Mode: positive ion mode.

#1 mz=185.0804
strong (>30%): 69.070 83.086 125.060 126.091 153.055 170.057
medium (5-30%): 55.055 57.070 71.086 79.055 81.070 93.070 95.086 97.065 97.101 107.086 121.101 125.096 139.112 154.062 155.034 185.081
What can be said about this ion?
Ion C9H13O4+, likely [M+H]+ of C9H12O4; structure open. Estimated probability 0.98. Eluted at 0.5 min.
Fragment ions: 185.081: C9H13O4+ precursor; 170.057: C8H10O4+•; 155.034: C7H7O4+ loss of C2H6; 154.062: C8H10O3+•; 153.055: C8H9O3+ loss of CH4O; 125.060: C7H9O2+ loss of C2H4O2; 107.086: C8H11+ loss of CH2O4; 97.101: C7H13+ loss of C2O4; 97.065: C6H9O+ loss of C3H4O3; 95.086: C7H11+ loss of C2H2O4; 93.070: C7H9+ loss of C2H4O4; 83.086: C6H11+; 81.070: C6H9+; 79.055: C6H7+; 71.086: C5H11+; 69.070: C5H9+; 57.070: C4H9+; 55.055: C4H7+

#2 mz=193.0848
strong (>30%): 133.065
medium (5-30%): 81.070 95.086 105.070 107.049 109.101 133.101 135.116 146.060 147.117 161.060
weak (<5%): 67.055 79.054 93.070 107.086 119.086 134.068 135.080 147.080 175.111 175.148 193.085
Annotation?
Composition C11H13O3+; not identified further. Estimated probability 0.99. Eluted at 0.5 min.
Fragment ions: 193.085: C11H13O3+ precursor; 161.060: C10H9O2+ loss of CH4O; 147.080: C10H11O+ loss of CH2O2; 135.080: C9H11O+ loss of C2H2O2; 133.065: C9H9O+ loss of C2H4O2; 109.101: C8H13+ loss of C3O3; 107.049: C7H7O+ loss of C4H6O2; 105.070: C8H9+ loss of C3H4O3; 95.086: C7H11+ loss of C4H2O3; 93.070: C7H9+; 81.070: C6H9+

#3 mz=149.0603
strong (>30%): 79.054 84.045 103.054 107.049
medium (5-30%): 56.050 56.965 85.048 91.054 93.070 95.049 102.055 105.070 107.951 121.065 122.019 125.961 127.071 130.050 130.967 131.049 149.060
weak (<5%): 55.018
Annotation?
Ion C9H9O2+, likely [M+H]+ of C9H8O2; structure open. Estimated probability 0.96. Eluted at 0.6 min.
Fragment ions: 149.060: C9H9O2+ precursor; 131.049: C9H7O+ loss of H2O; 121.065: C8H9O+ loss of CO; 107.049: C7H7O+ loss of C2H2O; 105.070: C8H9+ loss of CO2; 103.054: C8H7+ loss of CH2O2; 95.049: C6H7O+ loss of C3H2O; 93.070: C7H9+ loss of C2O2; 91.054: C7H7+ loss of C2H2O2; 79.054: C6H7+ loss of C3H2O2; 55.018: C3H3O+ loss of C6H6O

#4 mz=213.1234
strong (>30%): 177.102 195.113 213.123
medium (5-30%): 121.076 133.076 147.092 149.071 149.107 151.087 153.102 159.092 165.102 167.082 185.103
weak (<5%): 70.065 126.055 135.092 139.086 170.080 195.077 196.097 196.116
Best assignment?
Ion C10H17N2O3+, likely [M+H]+ of C10H16N2O3; structure open. Class: Diazines. Estimated probability 0.96. Eluted at 0.6 min.
Candidates for C10H16N2O3 [M+H]+, with the chance of each: OCCc1cnc(CCO)c(CCO)n1 (in silico) 0.15; CC(O)c1nc(CCO)cnc1CCO (in silico) 0.03; none of these 0.82
Fragment ions: 213.123: C10H17N2O3+ precursor; 195.113: C10H15N2O2+ loss of H2O; 177.102: C10H13N2O+ loss of 2 H2O; 167.082: C8H11N2O2+ loss of C2H6O; 165.102: C9H13N2O+ loss of CH4O2; 159.092: C10H11N2+ loss of 3 H2O; 153.102: C8H13N2O+ loss of C2H4O2; 151.087: C8H11N2O+ loss of C2H6O2; 149.107: C9H13N2+ loss of CH2O2 + H2O; 149.071: C8H9N2O+ loss of C2H8O2; 147.092: C9H11N2+ loss of CH6O3; 135.092: C8H11N2+ loss of C2H6O3; 133.076: C8H9N2+ loss of C2H8O3; 121.076: C7H9N2+ loss of C3H8O3

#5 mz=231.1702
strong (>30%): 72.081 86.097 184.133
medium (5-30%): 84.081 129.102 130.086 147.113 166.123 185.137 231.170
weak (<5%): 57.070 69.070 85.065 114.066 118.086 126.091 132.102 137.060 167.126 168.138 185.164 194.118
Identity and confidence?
Ion C11H23N2O3+, likely [M+H]+ of C11H22N2O3; structure open. Class: Carboxylic acids and derivatives. Estimated probability 0.98. Eluted at 0.6 min.
Fragment ions: 231.170: C11H23N2O3+ precursor; 184.133: C10H18NO2+ loss of CH5NO; 166.123: C10H16NO+ loss of CH7NO2; 147.113: C6H15N2O2+ loss of C5H8O; 130.086: C6H12NO2+; 129.102: C6H13N2O+; 86.097: C5H12N+; 85.065: C5H9O+; 84.081: C5H10N+; 72.081: C4H10N+; 57.070: C4H9+

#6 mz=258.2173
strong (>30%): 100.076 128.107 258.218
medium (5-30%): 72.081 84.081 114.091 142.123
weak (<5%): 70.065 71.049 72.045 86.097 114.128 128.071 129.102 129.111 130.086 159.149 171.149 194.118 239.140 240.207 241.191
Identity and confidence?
Ion C13H28N3O2+, likely [M+H]+ of C13H27N3O2; structure open. Estimated probability 0.85. Eluted at 0.6 min.
Candidates for C13H27N3O2 [M+H]+, with the chance of each: CCCC(=O)NCCCCNCCCNC(C)=O (in silico) 0.12; CCCC(=O)NCCCNCCCCNC(C)=O (in silico) 0.07; none of these 0.81
Fragment ions: 258.218: C13H28N3O2+ precursor; 241.191: C13H25N2O2+ loss of NH3; 142.123: C8H16NO+; 128.107: C7H14NO+; 114.091: C6H12NO+; 100.076: C5H10NO+; 86.097: C5H12N+; 84.081: C5H10N+; 72.081: C4H10N+; 70.065: C4H8N+

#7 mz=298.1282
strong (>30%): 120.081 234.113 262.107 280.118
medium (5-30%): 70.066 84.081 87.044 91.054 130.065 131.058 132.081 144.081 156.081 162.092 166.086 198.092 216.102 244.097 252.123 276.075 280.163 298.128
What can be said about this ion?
Level 3: related to the [M+H]+ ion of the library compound, O=CC(NC(Cc1ccccc1)C(=O)O)C(O)C(O)C(O)CO, with -CH2O (-30.0106 Da). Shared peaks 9, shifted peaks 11. Formula C14H19NO6, [M+H]+. The link is tentative. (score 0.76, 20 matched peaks). Eluted at 0.6 min.
Fragment ions: 298.128: C14H20NO6+ precursor; 280.118: C14H18NO5+ loss of H2O; 262.107: C14H16NO4+ loss of 2 H2O; 252.123: C13H18NO4+ loss of CH2O2; 244.097: C14H14NO3+ loss of 3 H2O; 234.113: C13H16NO3+ loss of CH2O2 + H2O; 216.102: C13H14NO2+ loss of CH6O4; 198.092: C13H12NO+; 166.086: C9H12NO2+; 162.092: C10H12NO+; 156.081: C11H10N+; 144.081: C10H10N+; 132.081: C9H10N+; 130.065: C9H8N+; 120.081: C8H10N+; 91.054: C7H7+; 87.044: C4H7O2+

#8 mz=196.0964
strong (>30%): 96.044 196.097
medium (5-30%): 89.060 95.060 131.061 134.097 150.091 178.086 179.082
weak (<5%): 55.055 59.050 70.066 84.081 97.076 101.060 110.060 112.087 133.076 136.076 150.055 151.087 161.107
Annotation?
Composition C10H14NO3+; not identified further. Estimated probability 1.00. Eluted at 0.6 min.
Fragment ions: 196.097: C10H14NO3+ precursor; 178.086: C10H12NO2+ loss of H2O; 150.091: C9H12NO+ loss of CH2O2; 150.055: C8H8NO2+ loss of C2H6O; 136.076: C8H10NO+ loss of C2H4O2; 134.097: C9H12N+ loss of CH2O3; 110.060: C6H8NO+ loss of C4H6O2; 101.060: C5H9O2+ loss of C5H5NO; 96.044: C5H6NO+; 89.060: C4H9O2+; 84.081: C5H10N+; 70.066: C4H8N+; 59.050: C3H7O+; 55.055: C4H7+

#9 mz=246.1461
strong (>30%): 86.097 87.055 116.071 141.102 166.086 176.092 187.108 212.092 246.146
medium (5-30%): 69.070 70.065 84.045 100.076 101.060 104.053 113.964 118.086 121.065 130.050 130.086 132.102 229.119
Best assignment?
Ion C10H20N3O4+, likely [M+H]+ of C10H19N3O4; structure open. Class: Carboxylic acids and derivatives. Estimated probability 0.98. Eluted at 0.6 min.
Fragment ions: 246.146: C10H20N3O4+ precursor; 229.119: C10H17N2O4+ loss of NH3; 187.108: C8H15N2O3+ loss of C2H5NO; 176.092: C7H14NO4+ loss of C3H6N2; 166.086: C9H12NO2+ loss of CH8N2O2; 141.102: C7H13N2O+; 132.102: C6H14NO2+; 130.086: C6H12NO2+; 130.050: C5H8NO3+; 121.065: C8H9O+; 118.086: C5H12NO2+; 116.071: C5H10NO2+; 101.060: C5H9O2+; 100.076: C5H10NO+; 87.055: C3H7N2O+; 86.097: C5H12N+; 84.045: C4H6NO+; 70.065: C4H8N+; 69.070: C5H9+

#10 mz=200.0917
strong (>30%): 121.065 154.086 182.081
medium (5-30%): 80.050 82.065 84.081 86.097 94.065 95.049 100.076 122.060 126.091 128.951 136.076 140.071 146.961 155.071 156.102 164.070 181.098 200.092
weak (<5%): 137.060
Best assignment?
Ion formula probably C9H14NO4+. Estimated probability 0.89. Eluted at 0.6 min.
Fragment ions: 200.092: C9H14NO4+ precursor; 182.081: C9H12NO3+ loss of H2O; 164.070: C9H10NO2+ loss of 2 H2O; 156.102: C8H14NO2+ loss of CO2; 155.071: C8H11O3+ loss of CH3NO; 154.086: C8H12NO2+ loss of CH2O2; 140.071: C7H10NO2+ loss of C2H4O2; 137.060: C8H9O2+ loss of CH5NO2; 136.076: C8H10NO+ loss of CH2O2 + H2O; 126.091: C7H12NO+ loss of C2H2O3; 122.060: C7H8NO+ loss of C2H6O3; 121.065: C8H9O+ loss of CH5NO3; 100.076: C5H10NO+; 95.049: C6H7O+; 94.065: C6H8N+; 86.097: C5H12N+; 84.081: C5H10N+; 82.065: C5H8N+; 80.050: C5H6N+

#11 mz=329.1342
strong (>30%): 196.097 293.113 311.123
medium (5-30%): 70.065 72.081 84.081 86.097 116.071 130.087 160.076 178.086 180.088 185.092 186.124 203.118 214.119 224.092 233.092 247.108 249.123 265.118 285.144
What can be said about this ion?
Ion C14H21N2O7+, likely [M+H]+ of C14H20N2O7; structure open. Estimated probability 0.94. Eluted at 0.6 min.
Fragment ions: 311.123: C14H19N2O6+ loss of H2O; 293.113: C14H17N2O5+ loss of 2 H2O; 285.144: C13H21N2O5+ loss of CO2; 265.118: C13H17N2O4+ loss of CH2O2 + H2O; 249.123: C13H17N2O3+ loss of CH4O4; 247.108: C13H15N2O3+ loss of CH6O4; 233.092: C12H13N2O3+ loss of C2H8O4; 224.092: C11H14NO4+; 203.118: C12H15N2O+; 196.097: C10H14NO3+; 185.092: C8H13N2O3+; 180.088: C6H14NO5+; 178.086: C10H12NO2+; 160.076: C10H10NO+; 130.087: C6H12NO2+; 116.071: C5H10NO2+; 86.097: C5H12N+; 84.081: C5H10N+; 72.081: C4H10N+; 70.065: C4H8N+

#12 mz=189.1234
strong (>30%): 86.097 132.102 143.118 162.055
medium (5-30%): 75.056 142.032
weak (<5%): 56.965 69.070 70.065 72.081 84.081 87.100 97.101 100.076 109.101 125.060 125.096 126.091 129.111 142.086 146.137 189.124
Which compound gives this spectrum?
Ion C8H17N2O3+, likely [M+H]+ of C8H16N2O3; structure open. Class: Carboxylic acids and derivatives. Estimated probability 0.98. Eluted at 0.6 min.
Candidates for C8H16N2O3 [M+H]+, with the chance of each: Gly-Leu, CC(C)CC(NC(=O)CN)C(=O)O 0.30; Gly-Ile, CCC(C)C(NC(=O)CN)C(=O)O 0.05; none of these 0.65
Fragment ions: 189.124: C8H17N2O3+ precursor; 143.118: C7H15N2O+ loss of CH2O2; 132.102: C6H14NO2+ loss of C2H3NO; 86.097: C5H12N+; 75.056: C2H7N2O+; 72.081: C4H10N+

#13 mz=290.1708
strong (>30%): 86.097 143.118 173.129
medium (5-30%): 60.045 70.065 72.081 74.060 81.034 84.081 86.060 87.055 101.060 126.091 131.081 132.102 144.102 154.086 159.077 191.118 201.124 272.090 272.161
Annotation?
Ion C12H24N3O5+, likely [M+H]+ of C12H23N3O5; structure open. Estimated probability 0.96. Eluted at 0.6 min.
Fragment ions: 272.161: C12H22N3O4+ loss of H2O; 201.124: C9H17N2O3+ loss of C3H7NO2; 191.118: C11H15N2O+ loss of CH9NO4; 173.129: C8H17N2O2+; 159.077: C6H11N2O3+; 154.086: C8H12NO2+; 144.102: C7H14NO2+; 143.118: C7H15N2O+; 132.102: C6H14NO2+; 131.081: C5H11N2O2+; 126.091: C7H12NO+; 101.060: C5H9O2+; 87.055: C3H7N2O+; 86.097: C5H12N+; 86.060: C4H8NO+; 84.081: C5H10N+; 81.034: C5H5O+; 74.060: C3H8NO+; 72.081: C4H10N+; 70.065: C4H8N+; 60.045: C2H6NO+

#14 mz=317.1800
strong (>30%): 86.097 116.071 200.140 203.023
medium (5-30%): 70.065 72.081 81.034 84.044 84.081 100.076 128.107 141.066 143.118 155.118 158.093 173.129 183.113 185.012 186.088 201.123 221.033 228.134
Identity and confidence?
Ion C13H25N4O5+, likely [M+H]+ of C13H24N4O5; structure open. Estimated probability 0.94. Eluted at 0.6 min.
Fragment ions: 228.134: C10H18N3O3+ loss of C3H7NO2; 201.123: C9H17N2O3+; 200.140: C9H18N3O2+; 186.088: C7H12N3O3+; 183.113: C9H15N2O2+; 173.129: C8H17N2O2+; 158.093: C6H12N3O2+; 155.118: C8H15N2O+; 143.118: C7H15N2O+; 141.066: C6H9N2O2+; 128.107: C7H14NO+; 116.071: C5H10NO2+; 100.076: C5H10NO+; 86.097: C5H12N+; 84.081: C5H10N+; 84.044: C4H6NO+; 81.034: C5H5O+; 72.081: C4H10N+; 70.065: C4H8N+

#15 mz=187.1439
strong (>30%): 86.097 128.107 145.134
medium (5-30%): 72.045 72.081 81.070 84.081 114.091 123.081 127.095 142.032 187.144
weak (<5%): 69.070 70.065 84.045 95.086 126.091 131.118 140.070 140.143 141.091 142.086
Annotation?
[M+H]+ of C9H18N2O2. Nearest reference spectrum N-(5-acetamidopentyl)acetamide, CC(=O)NCCCCCNC(C)=O; the fit is partial, so an isomer is as likely. Class: Organic acids and derivatives / Carboxylic acids and derivatives. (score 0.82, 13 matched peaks). Eluted at 0.7 min.
Fragment ions: 187.144: C9H19N2O2+ precursor; 145.134: C7H17N2O+ loss of C2H2O; 131.118: C6H15N2O+ loss of C3H4O; 128.107: C7H14NO+ loss of C2H5NO; 126.091: C7H12NO+ loss of C2H7NO; 114.091: C6H12NO+ loss of C3H7NO; 86.097: C5H12N+; 72.081: C4H10N+; 72.045: C3H6NO+; 69.070: C5H9+

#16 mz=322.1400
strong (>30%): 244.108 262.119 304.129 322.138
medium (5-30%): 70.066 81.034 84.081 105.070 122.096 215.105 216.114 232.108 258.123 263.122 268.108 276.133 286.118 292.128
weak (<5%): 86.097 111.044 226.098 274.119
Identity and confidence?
Ion C15H20N3O5+, likely [M+H]+ of C15H19N3O5; structure open. Estimated probability 0.93. Eluted at 0.7 min.
Fragment ions: 322.138: C15H20N3O5+ precursor; 304.129: C15H18N3O4+ loss of H2O; 292.128: C14H18N3O4+ loss of CH2O; 286.118: C15H16N3O3+ loss of 2 H2O; 276.133: C14H18N3O3+ loss of CH2O2; 268.108: C15H14N3O2+ loss of 3 H2O; 262.119: C13H16N3O3+ loss of C2H4O2; 258.123: C14H16N3O2+ loss of CH2O2 + H2O; 244.108: C13H14N3O2+ loss of C2H6O3; 232.108: C12H14N3O2+ loss of C3H6O3; 216.114: C12H14N3O+; 122.096: C8H12N+; 105.070: C8H9+; 84.081: C5H10N+; 81.034: C5H5O+; 70.066: C4H8N+

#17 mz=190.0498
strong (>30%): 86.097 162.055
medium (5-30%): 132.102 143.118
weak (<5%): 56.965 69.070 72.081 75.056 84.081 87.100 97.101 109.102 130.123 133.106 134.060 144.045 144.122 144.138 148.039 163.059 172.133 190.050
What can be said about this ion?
Ion C10H8NO3+, likely [M+H]+ of C10H7NO3; structure open. Class: Quinolines and derivatives. Estimated probability 0.98. Eluted at 0.7 min.
Candidates for C10H7NO3 [M+H]+, with the chance of each: Kynurenic acid, O=C(O)c1cc(=O)c2ccccc2[nH]1 0.30; 8-hydroxy-2-quinolinecarboxylic acid, O=C(O)c1ccc2cccc(O)c2n1 0.09; none of these 0.61
Fragment ions: 190.050: C10H8NO3+ precursor; 162.055: C9H8NO2+ loss of CO

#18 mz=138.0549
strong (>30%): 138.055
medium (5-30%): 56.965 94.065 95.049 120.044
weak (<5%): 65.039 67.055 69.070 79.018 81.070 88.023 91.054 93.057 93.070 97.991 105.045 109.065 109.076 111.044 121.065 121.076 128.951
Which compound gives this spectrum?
Composition C7H8NO2+; not identified further. Class: Benzene and substituted derivatives. Estimated probability 1.00. Eluted at 0.7 min.
Fragment ions: 138.055: C7H8NO2+ precursor; 120.044: C7H6NO+ loss of H2O; 111.044: C6H7O2+ loss of HCN; 95.049: C6H7O+ loss of HNCO; 94.065: C6H8N+ loss of CO2; 93.057: C6H7N+•; 79.018: C5H3O+ loss of C2H5NO; 67.055: C5H7+ loss of C2HNO2; 65.039: C5H5+ loss of C2H3NO2

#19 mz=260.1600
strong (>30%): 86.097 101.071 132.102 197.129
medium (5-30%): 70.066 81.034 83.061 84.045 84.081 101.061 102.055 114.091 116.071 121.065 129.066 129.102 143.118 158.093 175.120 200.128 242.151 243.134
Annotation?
Ion C11H22N3O4+, likely [M+H]+ of C11H21N3O4; structure open. Class: Carboxylic acids and derivatives. Estimated probability 0.95. Eluted at 0.7 min.
Fragment ions: 243.134: C11H19N2O4+ loss of NH3; 242.151: C11H20N3O3+ loss of H2O; 200.128: C10H18NO3+ loss of CH4N2O; 197.129: C10H17N2O2+ loss of CH5NO2; 158.093: C6H12N3O2+; 143.118: C7H15N2O+; 132.102: C6H14NO2+; 129.102: C6H13N2O+; 129.066: C5H9N2O2+; 121.065: C8H9O+; 116.071: C5H10NO2+; 114.091: C6H12NO+; 102.055: C4H8NO2+; 101.071: C4H9N2O+; 101.061: C5H9O2+; 86.097: C5H12N+; 84.081: C5H10N+; 84.045: C4H6NO+; 83.061: C4H7N2+; 81.034: C5H5O+; 70.066: C4H8N+

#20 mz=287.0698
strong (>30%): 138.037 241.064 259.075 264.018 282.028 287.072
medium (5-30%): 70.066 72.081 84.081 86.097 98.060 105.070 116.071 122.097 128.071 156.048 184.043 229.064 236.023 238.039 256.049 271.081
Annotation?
Composition C11H15N2O5S+; not identified further. Estimated probability 0.93. Eluted at 0.8 min.
Fragment ions: 287.072: C11H15N2O5S+ precursor; 259.075: C10H15N2O4S+ loss of CO; 241.064: C10H13N2O3S+ loss of CH2O2; 229.064: C9H13N2O3S+ loss of C2H2O2; 184.043: C8H10NO2S+; 156.048: C7H10NOS+; 138.037: C7H8NS+; 128.071: C6H10NO2+; 122.097: C8H12N+; 116.071: C5H10NO2+; 105.070: C8H9+; 98.060: C5H8NO+; 86.097: C5H12N+; 84.081: C5H10N+; 72.081: C4H10N+; 70.066: C4H8N+

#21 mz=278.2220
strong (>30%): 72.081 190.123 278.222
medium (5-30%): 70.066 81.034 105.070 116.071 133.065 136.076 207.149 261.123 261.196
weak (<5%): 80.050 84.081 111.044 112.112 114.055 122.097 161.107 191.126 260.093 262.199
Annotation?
Level 3: related to the [M+H]+ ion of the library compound, NCCCCNCCCNC(=O)C=Cc1ccccc1, with +H2 (+2.0157 Da). 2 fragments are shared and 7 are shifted. So [M+H]+ of C16H27N3O. The scaffold is a hypothesis. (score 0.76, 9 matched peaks). Eluted at 0.8 min.
Fragment ions: 278.222: C16H28N3O+ precursor; 261.196: C16H25N2O+ loss of NH3; 207.149: C12H19N2O+ loss of C4H9N; 190.123: C12H16NO+ loss of C4H12N2; 133.065: C9H9O+; 112.112: C7H14N+; 105.070: C8H9+; 72.081: C4H10N+

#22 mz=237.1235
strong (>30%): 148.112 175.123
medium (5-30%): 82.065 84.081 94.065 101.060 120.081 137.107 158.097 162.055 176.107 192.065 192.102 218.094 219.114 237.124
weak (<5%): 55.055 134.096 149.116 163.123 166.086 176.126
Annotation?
Composition C12H17N2O3+; not identified further. Estimated probability 1.00. Eluted at 0.8 min.
Candidates for C12H18N2O4 [M+H-H2O]+, with the chance of each: pyrraline, NC(CCCCn1c(C=O)ccc1CO)C(=O)O 0.25; none of these 0.75
Fragment ions: 237.124: C12H17N2O3+ precursor; 219.114: C12H15N2O2+ loss of H2O; 192.102: C11H14NO2+ loss of CH3NO; 192.065: C10H10NO3+ loss of C2H7N; 176.107: C11H14NO+ loss of CH3NO2; 175.123: C11H15N2+ loss of CH2O3; 166.086: C9H12NO2+ loss of C3H5NO; 163.123: C10H15N2+ loss of C2H2O3; 162.055: C9H8NO2+ loss of C3H9NO; 158.097: C11H12N+ loss of CH5NO3; 148.112: C10H14N+ loss of C2H3NO3; 137.107: C8H13N2+; 120.081: C8H10N+; 101.060: C5H9O2+; 94.065: C6H8N+; 84.081: C5H10N+; 82.065: C5H8N+; 55.055: C4H7+

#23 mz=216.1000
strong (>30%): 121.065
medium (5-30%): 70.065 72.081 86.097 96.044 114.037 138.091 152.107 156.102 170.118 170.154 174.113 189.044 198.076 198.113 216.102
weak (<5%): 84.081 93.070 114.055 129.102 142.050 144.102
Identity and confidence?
Composition C11H15NNaO2+; not identified further. Another ion of the same compound would help confirm this. Estimated probability 0.95. Eluted at 0.9 min.
Fragment ions: 156.102: C8H14NO2+ loss of C3HNa; 152.107: C9H14NO+ loss of C2HNaO; 144.102: C7H14NO2+ loss of C4HNa; 138.091: C8H12NO+ loss of C3H3NaO; 121.065: C8H9O+ loss of C3H6NNaO; 96.044: C5H6NO+; 93.070: C7H9+; 86.097: C5H12N+; 84.081: C5H10N+; 72.081: C4H10N+; 70.065: C4H8N+

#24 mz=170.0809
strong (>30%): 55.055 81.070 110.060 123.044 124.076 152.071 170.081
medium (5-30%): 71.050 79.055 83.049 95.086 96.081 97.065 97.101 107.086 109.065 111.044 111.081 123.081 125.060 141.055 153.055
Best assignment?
Ion C8H12NO3+, likely [M+H]+ of C8H11NO3; structure open. Estimated probability 0.87. Eluted at 0.9 min.
Fragment ions: 170.081: C8H12NO3+ precursor; 153.055: C8H9O3+ loss of NH3; 152.071: C8H10NO2+ loss of H2O; 141.055: C7H9O3+ loss of CH3N; 125.060: C7H9O2+ loss of CH3NO; 124.076: C7H10NO+ loss of CH2O2; 123.044: C7H7O2+ loss of CH5NO; 111.081: C7H11O+ loss of CHNO2; 111.044: C6H7O2+ loss of C2H5NO; 110.060: C6H8NO+ loss of C2H4O2; 109.065: C7H9O+ loss of CH3NO2; 97.065: C6H9O+ loss of C2H3NO2; 96.081: C6H10N+ loss of C2H2O3; 95.086: C7H11+ loss of CHNO3; 83.049: C5H7O+ loss of C3H5NO2; 81.070: C6H9+ loss of C2H3NO3; 79.055: C6H7+ loss of C2H5NO3; 71.050: C4H7O+ loss of C4H5NO2; 55.055: C4H7+

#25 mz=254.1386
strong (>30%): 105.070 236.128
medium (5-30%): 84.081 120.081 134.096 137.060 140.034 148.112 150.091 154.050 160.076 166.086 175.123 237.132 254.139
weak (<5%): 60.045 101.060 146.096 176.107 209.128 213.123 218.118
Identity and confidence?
Ion C13H20NO4+, likely [M+H]+ of C13H19NO4; structure open. Estimated probability 0.92. Eluted at 1.0 min.
Fragment ions: 254.139: C13H20NO4+ precursor; 236.128: C13H18NO3+ loss of H2O; 218.118: C13H16NO2+ loss of 2 H2O; 166.086: C9H12NO2+ loss of C4H8O2; 160.076: C10H10NO+ loss of C3H10O3; 154.050: C7H8NO3+; 150.091: C9H12NO+; 148.112: C10H14N+; 140.034: C6H6NO3+; 137.060: C8H9O2+; 134.096: C9H12N+; 120.081: C8H10N+; 105.070: C8H9+; 101.060: C5H9O2+; 84.081: C5H10N+; 60.045: C2H6NO+

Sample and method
Sample origin: Homo sapiens
Mass spectrometer: Q Exactive
Clinical group: healthy
Method: C18 positive ESI, Q Exactive
Material: feces
Extract: ethanol-water (9:1)
Study: Amerindians UrbanizationGradient
